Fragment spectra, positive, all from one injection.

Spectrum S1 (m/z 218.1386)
184.105 ... 14, 183.102 ... 100 C10H15O3+ (loss of H2O + NH3)
166.094 ... 3, 165.091 ... 23 C10H13O2+ (loss of 2 H2O + NH3)
155.107 ... 13 C9H15O2+ (loss of CH5NO2), 147.080 ... 3
141.091 ... 5 C8H13O2+ (loss of C2H7NO2), 137.096 ... 7 C9H13O+ (loss of CH7NO3)
127.075 ... 8 C7H11O2+ (loss of C3H9NO2), 125.060 ... 4 C7H9O2+ (loss of C3H11NO2)
123.081 ... 7, 99.044 ... 28 C5H7O2+
95.086 ... 3, 86.097 ... 3
-> C10H20NO4+; most likely C10H16O4 as [M+NH4]+. No structure assigned. Estimated probability 0.99. Elutes at 1.6 min.
Structure candidates for C10H16O4 [M+NH4]+, most likely first: 6,9-dioxo-decanoic acid, CC(=O)CCC(=O)CCCCC(=O)O (0.18); other (0.82)

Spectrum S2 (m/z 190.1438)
190.144 ... 27 C9H20NO3+ precursor, 172.133 ... 49 C9H18NO2+ (loss of H2O)
167.977 ... 35, 154.122 ... 13 C9H16NO+ (loss of 2 H2O)
144.102 ... 56 C7H14NO2+ (loss of C2H6O), 139.982 ... 21
137.096 ... 10 C9H13O+ (loss of 2 H2O + NH3), 130.123 ... 100 C7H16NO+ (loss of C2H4O2)
126.128 ... 10 C8H16N+ (loss of CH2O2 + H2O), 116.966 ... 14
112.112 ... 67 C7H14N+ (loss of C2H6O3), 109.101 ... 9 C8H13+ (loss of CH7NO3)
95.086 ... 29 C7H11+ (loss of C2H9NO3), 88.040 ... 25 C3H6NO2+
-> C9H20NO3+; most likely C9H19NO3 as [M+H]+. No structure assigned. Class: Carboxylic acids and derivatives. Estimated probability 0.98. Elutes at 1.7 min.
Structure candidates for C9H19NO3 [M+H]+, most likely first: CCCCCC(O)C(N)CC(=O)O (in silico) (0.13); other (0.87)

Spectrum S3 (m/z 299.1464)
299.146 ... 100 C11H19N6O4+ precursor, 282.144 ... 3 C11H18N6O3+•
281.135 ... 16 C11H17N6O3+ (loss of H2O), 251.125 ... 11 C10H15N6O2+ (loss of CH4O2)
241.104 ... 5 C8H13N6O3+ (loss of C3H6O), 223.098 ... 3
197.128 ... 7, 139.039 ... 6 C7H7O3+
123.044 ... 5 C7H7O2+, 116.071 ... 9 C5H10NO2+
109.065 ... 4 C7H9O+, 99.045 ... 3
95.050 ... 4 C6H7O+, 86.097 ... 9 C5H12N+
-> Formula C11H18N6O4 ([M+H]+), rings plus double bonds: 6. No structure assigned. Elutes at 1.7 min.

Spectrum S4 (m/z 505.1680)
505.168 ... 64 C23H30NaO11+ precursor, 326.113 ... 4
325.104 ... 15 C17H18NaO5+, 291.090 ... 3
204.056 ... 9, 203.053 ... 100 C6H12NaO6+
185.082 ... 2, 139.039 ... 9
137.060 ... 14 C8H9O2+, 123.046 ... 5
-> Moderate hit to Hovetrichoside A, COc1cc(C(CO)C(OC2OC(CO)C(O)C(O)C2O)c2ccc(O)c(OC)c2)ccc1O; C23H30O11 as [M+Na]+. The formula is firmer than the structure. Class: Phenylpropanoids and polyketides > Stilbenes. Elutes at 1.7 min.

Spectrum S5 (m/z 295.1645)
150.077 ... 2, 139.039 ... 3
137.079 ... 10, 136.076 ... 100 C8H10NO+
132.102 ... 2, 121.065 ... 3
119.049 ... 6 C8H7O+, 91.055 ... 4 C7H7+
86.097 ... 4 C5H12N+
-> [M+H]+ of C15H22N2O4: H-Tyr-Leu-OH, CC(C)CC(NC(=O)C(N)Cc1ccc(O)cc1)C(=O)O, or an isomer much like it. Class: Carboxylic acids and derivatives. Estimated probability 0.95. Elutes at 1.8 min.
Structure candidates for C15H22N2O4 [M+H]+, most likely first: H-Tyr-Leu-OH, CC(C)CC(NC(=O)C(N)Cc1ccc(O)cc1)C(=O)O (0.40); H-Tyr-Ile-OH, CCC(C)C(NC(=O)C(N)Cc1ccc(O)cc1)C(=O)O (0.09); other (0.51)

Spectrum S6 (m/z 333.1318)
316.128 ... 8, 288.099 ... 7
283.096 ... 3, 270.123 ... 6
205.097 ... 4, 188.070 ... 13
173.128 ... 12, 168.074 ... 13
167.070 ... 100 C9H11O3+, 138.063 ... 9
137.060 ... 89 C8H9O2+, 130.065 ... 8
86.097 ... 4, 84.045 ... 3
-> Composition C18H21O6+; not identified further. Estimated probability 1.00. Elutes at 1.8 min.

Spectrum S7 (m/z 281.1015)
281.106 ... 34, 264.094 ... 21
263.091 ... 100 C14H15O5+ (loss of H2O), 235.096 ... 24 C13H15O4+ (loss of CH2O2)
223.094 ... 31, 221.081 ... 57 C12H13O4+ (loss of C2H4O2)
220.073 ... 18 C12H12O4+•, 219.065 ... 14 C12H11O4+ (loss of C2H6O2)
209.081 ... 15 C11H13O4+ (loss of C3H4O2), 206.057 ... 15 C11H10O4+•
204.078 ... 20 C12H12O3+•, 192.077 ... 15 C11H12O3+•
191.070 ... 22 C11H11O3+ (loss of C3H6O3), 81.034 ... 73 C5H5O+
-> Composition C14H17O6+; not identified further. Estimated probability 0.99. Elutes at 1.8 min.

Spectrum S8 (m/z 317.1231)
281.102 ... 23 C14H17O6+ (loss of 2 H2O), 263.091 ... 45 C14H15O5+ (loss of 3 H2O)
251.091 ... 20 C13H15O5+ (loss of CH6O3), 235.096 ... 17 C13H15O4+ (loss of CH6O4)
209.081 ... 69 C11H13O4+, 197.081 ... 74 C10H13O4+
194.057 ... 100 C10H10O4+•, 185.081 ... 26 C9H13O4+
182.057 ... 33 C9H10O4+•, 178.062 ... 19 C10H10O3+•
167.070 ... 27 C9H11O3+, 159.113 ... 20
102.092 ... 74, 81.034 ... 17 C5H5O+
-> C14H21O8+; most likely C14H20O8 as [M+H]+. No structure assigned. Estimated probability 0.93. Elutes at 1.8 min.

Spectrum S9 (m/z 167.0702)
167.070 ... 100 C9H11O3+ precursor, 149.096 ... 6
141.055 ... 21 C7H9O3+ (loss of C2H2), 125.060 ... 8 C7H9O2+ (loss of C2H2O)
123.081 ... 11, 123.044 ... 8 C7H7O2+ (loss of C2H4O)
121.101 ... 8, 111.044 ... 21 C6H7O2+ (loss of C3H4O)
109.065 ... 19 C7H9O+ (loss of C2H2O2), 109.029 ... 9 C6H5O2+ (loss of C3H6O)
107.086 ... 12, 95.086 ... 6 C7H11+ (loss of C2O3)
84.960 ... 18, 81.070 ... 7 C6H9+ (loss of C3H2O3)
-> Composition C9H11O3+; not identified further. Estimated probability 1.00. Elutes at 1.8 min.

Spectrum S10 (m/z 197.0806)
197.081 ... 45 C10H13O4+ precursor, 183.061 ... 12
182.057 ... 100 C9H10O4+•, 181.086 ... 9
179.106 ... 9, 179.070 ... 22 C10H11O3+ (loss of H2O)
152.047 ... 10 C8H8O3+•, 151.039 ... 59 C8H7O3+ (loss of C2H6O)
140.047 ... 9, 137.096 ... 12
137.060 ... 9 C8H9O2+ (loss of C2H4O2), 125.060 ... 18 C7H9O2+ (loss of C3H4O2)
95.050 ... 19 C6H7O+, 83.050 ... 9 C5H7O+
-> Composition C10H13O4+; not identified further. Estimated probability 1.00. Elutes at 1.8 min.

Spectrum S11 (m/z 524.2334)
281.106 ... 4, 227.091 ... 4 C11H15O5+
209.081 ... 6 C11H13O4+, 196.105 ... 13
195.101 ... 100 C11H15O3+, 185.081 ... 28 C9H13O4+
167.070 ... 7 C9H11O3+, 163.075 ... 9 C10H11O2+
153.055 ... 4, 133.050 ... 4
115.039 ... 5 C5H7O3+, 107.051 ... 5
97.029 ... 4 C5H5O2+, 85.030 ... 3
-> C22H38NO13+; most likely C22H34O13 as [M+NH4]+. No structure assigned. Estimated probability 1.00. Elutes at 1.9 min.

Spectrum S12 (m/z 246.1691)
212.137 ... 12, 211.133 ... 67 C12H19O3+ (loss of H2O + NH3)
193.122 ... 43 C12H17O2+ (loss of 2 H2O + NH3), 175.114 ... 20
169.122 ... 47 C10H17O2+ (loss of C2H7NO2), 153.091 ... 54 C9H13O2+ (loss of C3H11NO2)
151.112 ... 30 C10H15O+ (loss of C2H9NO3), 135.080 ... 53 C9H11O+
133.103 ... 19, 124.087 ... 26
109.065 ... 39 C7H9O+, 99.044 ... 100 C5H7O2+
95.050 ... 50 C6H7O+, 86.097 ... 91
-> Composition C12H24NO4+; not identified further. Estimated probability 1.00. Elutes at 1.9 min.

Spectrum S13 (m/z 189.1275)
189.127 ... 100 C13H17O+ precursor, 174.104 ... 5 C12H14O+•
172.120 ... 9, 171.117 ... 54 C13H15+ (loss of H2O)
167.977 ... 9, 159.117 ... 11 C12H15+ (loss of CH2O)
156.093 ... 23 C12H12+•, 147.117 ... 21 C11H15+ (loss of C2H2O)
147.080 ... 5 C10H11O+ (loss of C3H6), 145.101 ... 21 C11H13+ (loss of C2H4O)
139.982 ... 4, 131.086 ... 5 C10H11+ (loss of C3H6O)
119.086 ... 10 C9H11+ (loss of C4H6O), 105.070 ... 6 C8H9+ (loss of C5H8O)
-> Composition C13H17O+; not identified further. Estimated probability 1.00. Elutes at 1.9 min.

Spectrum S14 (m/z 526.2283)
347.149 ... 12 C19H23O6+, 312.130 ... 13
311.127 ... 50, 293.117 ... 20
276.110 ... 5, 275.106 ... 22 C19H15O2+
269.117 ... 9 C17H17O3+, 257.096 ... 6 C19H13O+
254.089 ... 5, 253.086 ... 25 C16H13O3+
251.105 ... 12, 225.091 ... 11 C15H13O2+
212.079 ... 18, 211.075 ... 100 C14H11O2+
-> C25H36NO11+; most likely C25H32O11 as [M+NH4]+. No structure assigned. Class: Diarylheptanoids. Estimated probability 0.99. Elutes at 2.0 min.

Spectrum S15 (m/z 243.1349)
243.134 ... 15 C11H19N2O4+ precursor, 207.138 ... 14
198.132 ... 9, 197.128 ... 56 C10H17N2O2+ (loss of CH2O2)
167.107 ... 5, 149.096 ... 11
141.066 ... 6, 132.102 ... 69 C6H14NO2+
129.066 ... 7 C5H9N2O2+, 123.081 ... 5
101.060 ... 6, 99.044 ... 6
86.097 ... 100 C5H12N+, 84.045 ... 58 C4H6NO+
-> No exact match. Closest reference: Pyroglutamylvaline, CC(C)C(NC(=O)C1CCC(=O)N1)C(=O)O ([M+H]+ 229.1183), shifted by +14.0157 (+CH2). That gives C11H18N2O4 ([M+H]+). Treat the relationship as a lead only. Elutes at 2.0 min.

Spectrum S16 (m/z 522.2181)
307.118 ... 15, 289.107 ... 16
265.107 ... 14 C14H17O5+, 209.081 ... 11 C11H13O4+
199.096 ... 30 C10H15O4+, 181.086 ... 45 C10H13O3+
163.060 ... 36 C6H11O5+, 145.049 ... 59 C6H9O4+
127.039 ... 100 C6H7O3+, 109.029 ... 10 C6H5O2+
103.039 ... 68 C4H7O3+, 99.046 ... 14
97.029 ... 16 C5H5O2+, 85.029 ... 50 C4H5O2+
-> C22H36NO13+; most likely C22H32O13 as [M+NH4]+. No structure assigned. Estimated probability 0.99. Elutes at 2.0 min.

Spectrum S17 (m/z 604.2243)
343.102 ... 5 C15H19O9+, 325.091 ... 7 C15H17O8+
227.091 ... 7 C11H15O5+, 209.080 ... 7 C11H13O4+
199.060 ... 9 C9H11O5+, 182.053 ... 11
181.049 ... 100 C9H9O4+, 177.054 ... 9 C10H9O3+
167.070 ... 13 C9H11O3+, 155.070 ... 4 C8H11O3+
140.047 ... 2, 109.029 ... 2
86.097 ... 2
-> C26H38NO15+; most likely C26H34O15 as [M+NH4]+. No structure assigned. Class: Tannins. Estimated probability 1.00. Elutes at 2.1 min.
Structure candidates for C26H34O15 [M+NH4]+, most likely first: COc1cc(C(=O)OCC2OC(OC(CO)C(O)c3cc(OC)c(O)c(OC)c3)C(O)C(O)C2O)cc(OC)c1O (0.45); COc1cc(C(=O)OCC2OC(Oc3c(OC)cc(C(O)C(O)CO)cc3OC)C(O)C(O)C2O)cc(OC)c1O (in silico) (0.10); other (0.45)

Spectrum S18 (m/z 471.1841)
471.183 ... 100 C20H32NaO11+ precursor, 442.175 ... 1
441.173 ... 5 C19H30NaO10+ (loss of CH2O), 440.163 ... 1
277.105 ... 2 C13H18NaO5+, 259.078 ... 5 C9H16NaO7+
235.091 ... 3, 234.086 ... 17 C11H15NaO4+•
219.066 ... 1 C12H11O4+, 203.056 ... 2 C8H11O6+
201.041 ... 1 C8H9O6+, 185.042 ... 4 C6H10NaO5+
113.023 ... 2 C5H5O3+, 86.097 ... 1
-> C20H32NaO11+; most likely C20H32O11 as [M+Na]+. No structure assigned. Class: Benzene and substituted derivatives. Estimated probability 0.99. Elutes at 2.1 min.
Structure candidates for C20H32O11 [M+Na]+, most likely first: COc1cc(CCCO)cc(OC)c1OC(CO)COC1OC(CO)C(O)C(O)C1O (in silico) (0.19); COc1cc(OC(CO)COC2OC(CO)C(O)C(O)C2O)c(OC)cc1CCCO (0.13); other (0.68)

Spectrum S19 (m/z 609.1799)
609.179 ... 100 C26H34NaO15+ precursor, 365.091 ... 5
267.152 ... 2, 267.084 ... 14 C11H16NaO6+
266.148 ... 6, 265.148 ... 6
206.052 ... 2, 205.050 ... 19 C11H9O4+
181.052 ... 5, 151.040 ... 2
139.040 ... 2, 136.077 ... 1
123.045 ... 2 C7H7O2+, 120.082 ... 2
-> C26H34NaO15+; most likely C26H34O15 as [M+Na]+. No structure assigned. Class: Tannins. This ion alone may not settle the call. Estimated probability 0.93. Elutes at 2.1 min.

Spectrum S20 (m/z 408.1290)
408.127 ... 9 C19H22NO9+ precursor, 278.161 ... 59
276.134 ... 10, 268.081 ... 32 C12H14NO6+
250.071 ... 37 C12H12NO5+, 136.076 ... 9 C8H10NO+
127.041 ... 13, 124.039 ... 100 C6H6NO2+
123.044 ... 8 C7H7O2+, 109.029 ... 22 C6H5O2+
106.029 ... 68 C6H4NO+, 97.029 ... 7 C5H5O2+
85.029 ... 10 C4H5O2+, 81.034 ... 10 C5H5O+
-> C19H22NO9+; most likely C19H21NO9 as [M+H]+. No structure assigned. Class: Organooxygen compounds. Estimated probability 0.96. Elutes at 2.1 min.
Structure candidates for C19H21NO9 [M+H]+, most likely first: COc1cc(O)ccc1OC1OC(COC(=O)c2cccnc2)C(O)C(O)C1O (in silico) (0.07); COc1cc(OC2OC(COC(=O)c3cccnc3)C(O)C(O)C2O)ccc1O (in silico) (0.03); other (0.90)

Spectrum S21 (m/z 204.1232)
188.100 ... 10, 187.096 ... 85 C9H15O4+ (loss of NH3)
170.089 ... 4, 169.086 ... 31 C9H13O3+ (loss of H2O + NH3)
151.075 ... 29 C9H11O2+ (loss of 2 H2O + NH3), 145.101 ... 3
142.094 ... 4, 141.091 ... 37 C8H13O2+ (loss of CH5NO2)
124.084 ... 9, 123.081 ... 100
105.070 ... 8 C8H9+ (loss of CH9NO4), 95.086 ... 22 C7H11+
81.070 ... 19 C6H9+, 79.055 ... 8 C6H7+
-> Composition C9H18NO4+; not identified further. Estimated probability 1.00. Elutes at 2.1 min.

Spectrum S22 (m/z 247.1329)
247.133 ... 100 C15H19O3+ precursor, 229.122 ... 43 C15H17O2+ (loss of H2O)
211.112 ... 45 C15H15O+ (loss of 2 H2O), 199.112 ... 100 C14H15O+ (loss of CH4O2)
189.091 ... 32 C12H13O2+ (loss of C3H6O), 187.112 ... 34 C13H15O+ (loss of C2H4O2)
159.080 ... 65 C11H11O+ (loss of C4H8O2), 145.101 ... 47 C11H13+
131.086 ... 42 C10H11+, 124.087 ... 32
123.081 ... 62, 119.086 ... 43 C9H11+
105.070 ... 35 C8H9+, 95.050 ... 59 C6H7O+
-> Composition C15H19O3+; not identified further. Estimated probability 1.00. Elutes at 2.1 min.

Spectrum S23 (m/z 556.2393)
348.152 ... 27, 347.149 ... 100 C19H23O6+
329.138 ... 19 C19H21O5+, 301.106 ... 13 C17H17O5+
271.096 ... 7 C16H15O4+, 193.089 ... 8
181.086 ... 35 C10H13O3+, 181.050 ... 11 C9H9O4+
175.075 ... 34 C11H11O2+, 167.070 ... 31 C9H11O3+
149.060 ... 5 C9H9O2+, 147.044 ... 6 C9H7O2+
137.061 ... 7, 85.029 ... 6 C4H5O2+
-> C26H38NO12+; most likely C26H34O12 as [M+NH4]+. No structure assigned. Class: 2-arylbenzofuran flavonoids. Estimated probability 0.99. Elutes at 2.1 min.

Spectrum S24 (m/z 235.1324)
217.122 ... 35 C14H17O2+ (loss of H2O), 200.115 ... 21
199.112 ... 100 C14H15O+ (loss of 2 H2O), 187.075 ... 17 C12H11O2+ (loss of C2H8O)
181.101 ... 19 C14H13+ (loss of 3 H2O), 177.091 ... 10 C11H13O2+ (loss of C3H6O)
173.096 ... 9 C12H13O+ (loss of C2H6O2), 171.117 ... 17 C13H15+ (loss of CH2O2 + H2O)
161.060 ... 15 C10H9O2+ (loss of C4H10O), 159.083 ... 15
143.086 ... 12 C11H11+ (loss of C3H8O3), 131.087 ... 9
109.065 ... 15 C7H9O+, 105.071 ... 12
-> C14H19O3+; most likely C14H18O3 as [M+H]+. No structure assigned. Estimated probability 0.96. Elutes at 2.1 min.

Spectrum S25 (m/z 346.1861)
275.105 ... 8, 253.086 ... 11
251.106 ... 7, 225.091 ... 8
212.079 ... 7, 211.075 ... 57
173.060 ... 5 C11H9O2+, 150.099 ... 5
149.096 ... 35 C10H13O+, 145.050 ... 6 C6H9O4+
127.039 ... 5 C6H7O3+, 108.053 ... 9
107.049 ... 100 C7H7O+, 85.029 ... 17 C4H5O2+
-> C16H28NO7+; most likely C16H24O7 as [M+NH4]+. No structure assigned. Estimated probability 0.99. Elutes at 2.2 min.
Structure candidates for C16H24O7 [M+NH4]+, most likely first: Rhododendrin, CC(CCc1ccc(O)cc1)OC1OC(CO)C(O)C(O)C1O (0.46); CC(O)CCc1ccc(OC2OC(CO)C(O)C(O)C2O)cc1 (0.17); other (0.37)

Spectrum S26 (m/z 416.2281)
416.228 ... 76 C20H34NO8+ precursor, 217.126 ... 14
216.123 ... 100 C10H18NO4+, 203.111 ... 10
202.107 ... 83 C9H16NO4+, 176.092 ... 7 C7H14NO4+
159.065 ... 22 C7H11O4+, 145.050 ... 18 C6H9O4+
123.117 ... 45 C9H15+, 115.039 ... 8 C5H7O3+
102.092 ... 10 C5H12NO+, 99.045 ... 7 C5H7O2+
84.081 ... 9 C5H10N+, 81.071 ... 13 C6H9+
-> C20H34NO8+; most likely C20H33NO8 as [M+H]+. No structure assigned. Estimated probability 0.95. Elutes at 2.2 min.

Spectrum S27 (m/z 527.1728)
527.173 ... 100 C22H32NaO13+ precursor, 318.089 ... 5
317.143 ... 3, 317.084 ... 33 C11H18NaO9+
283.156 ... 6, 267.156 ... 6 C13H24NaO4+
233.078 ... 5 C11H14NaO4+, 229.071 ... 2 C10H13O6+
181.052 ... 3, 167.072 ... 2
163.077 ... 4, 151.077 ... 2
137.060 ... 4 C8H9O2+, 86.098 ... 2
-> C22H32NaO13+; most likely C22H32O13 as [M+Na]+. No structure assigned. Estimated probability 0.97. Elutes at 2.3 min.
Structure candidates for C22H32O13 [M+Na]+, most likely first: COc1cc(C=CCO)cc(OC)c1OC1OC(COC2OCC(O)(CO)C2O)C(O)C(O)C1O (0.17); other (0.83)

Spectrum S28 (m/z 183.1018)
183.102 ... 43 C10H15O3+ precursor, 165.091 ... 77 C10H13O2+ (loss of H2O)
137.096 ... 43 C9H13O+ (loss of CH2O2), 125.060 ... 69 C7H9O2+ (loss of C3H6O)
123.081 ... 100, 121.101 ... 52 C9H13+ (loss of CH2O3)
119.086 ... 42 C9H11+ (loss of CH2O2 + H2O), 113.964 ... 54
99.044 ... 47 C5H7O2+ (loss of C5H8O), 97.065 ... 48 C6H9O+ (loss of C4H6O2)
95.086 ... 88 C7H11+ (loss of C3H4O3), 95.050 ... 42 C6H7O+ (loss of C4H8O2)
93.070 ... 38 C7H9+ (loss of C3H6O3), 81.070 ... 42 C6H9+
-> Composition C10H15O3+; not identified further. Estimated probability 1.00. Elutes at 2.3 min.

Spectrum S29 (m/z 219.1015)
219.101 ... 100 C13H15O3+ precursor, 201.091 ... 34 C13H13O2+ (loss of H2O)
190.094 ... 14, 189.091 ... 81 C12H13O2+ (loss of CH2O)
186.067 ... 8, 175.075 ... 11 C11H11O2+ (loss of C2H4O)
174.068 ... 31 C11H10O2+•, 169.065 ... 8 C12H9O+ (loss of CH6O2)
161.096 ... 9 C11H13O+ (loss of C2H2O2), 159.080 ... 24 C11H11O+ (loss of C2H4O2)
157.065 ... 14 C11H9O+ (loss of C2H6O2), 141.070 ... 11 C11H9+ (loss of C2H6O3)
131.085 ... 20 C10H11+ (loss of C3H4O3), 129.070 ... 10 C10H9+ (loss of C3H6O3)
-> Composition C13H15O3+; not identified further. Estimated probability 1.00. Elutes at 2.3 min.

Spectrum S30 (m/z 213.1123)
213.112 ... 100 C11H17O4+ precursor, 195.104 ... 20
175.097 ... 26 C8H15O4+ (loss of C3H2), 168.075 ... 10
167.070 ... 81 C9H11O3+ (loss of C2H6O), 163.075 ... 27 C10H11O2+ (loss of CH6O2)
157.086 ... 15 C8H13O3+ (loss of C3H4O), 155.107 ... 24 C9H15O2+ (loss of C2H2O2)
135.081 ... 16 C9H11O+ (loss of C2H6O3), 111.081 ... 25 C7H11O+
107.049 ... 30 C7H7O+, 95.086 ... 44 C7H11+
93.070 ... 15 C7H9+, 83.086 ... 35 C6H11+
-> Composition C11H17O4+; not identified further. Estimated probability 1.00. Elutes at 2.3 min.

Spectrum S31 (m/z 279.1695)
279.167 ... 8, 263.125 ... 4
237.091 ... 2, 233.165 ... 2 C14H21N2O+ (loss of CH2O2)
225.091 ... 4, 211.075 ... 3
166.086 ... 7, 136.062 ... 2
132.102 ... 3 C6H14NO2+, 121.084 ... 10
120.081 ... 100 C8H10N+, 87.100 ... 4
86.097 ... 53 C5H12N+
-> C15H22N2O3, [M+H]+: H-Phe-Leu-OH or an isomer (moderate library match). CC(C)CC(NC(=O)C(N)Cc1ccccc1)C(=O)O Alternative with the same formula: Phenylalanylisoleucine (CCC(C)C(NC(=O)C(N)Cc1ccccc1)C(=O)O). Class: Organic acids and derivatives / Carboxylic acids and derivatives. Elutes at 2.3 min.

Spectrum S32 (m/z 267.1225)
250.115 ... 20, 249.112 ... 100 C14H17O4+ (loss of H2O)
231.101 ... 6 C14H15O3+ (loss of 2 H2O), 221.117 ... 4
219.101 ... 5 C13H15O3+ (loss of CH4O2), 204.078 ... 7
189.091 ... 8 C12H13O2+ (loss of C2H6O3), 187.075 ... 17 C12H11O2+ (loss of C2H8O3)
171.080 ... 3, 161.096 ... 5 C11H13O+
159.080 ... 17 C11H11O+, 157.065 ... 4
131.086 ... 8 C10H11+, 129.070 ... 4 C10H9+
-> C14H19O5+; most likely C14H18O5 as [M+H]+. No structure assigned. Estimated probability 0.95. Elutes at 2.3 min.

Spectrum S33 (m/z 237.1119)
237.115 ... 26 C13H17O4+ precursor, 220.105 ... 16
219.101 ... 100 C13H15O3+ (loss of H2O), 201.091 ... 11 C13H13O2+ (loss of 2 H2O)
191.143 ... 12, 189.091 ... 29 C12H13O2+ (loss of CH4O2)
187.076 ... 24 C12H11O2+ (loss of CH6O2), 177.091 ... 10 C11H13O2+ (loss of C2H4O2)
175.075 ... 10 C11H11O2+ (loss of C2H6O2), 174.068 ... 10
159.080 ... 30 C11H11O+ (loss of C2H6O3), 133.101 ... 10 C10H13+
131.086 ... 19 C10H11+, 99.044 ... 10 C5H7O2+
-> Composition C13H17O4+; not identified further. Estimated probability 0.99. Elutes at 2.4 min.

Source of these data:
Sample origin: Homo sapiens
Instrument: Q Exactive
Preparation in this study: Prewashed swabs wetted with 50% ethanol; extracts analyzed by data dependent LC-MS/MS on a Q Exactive.
Material: skin and surface swab
Extract: 50% ethanol swab
Title: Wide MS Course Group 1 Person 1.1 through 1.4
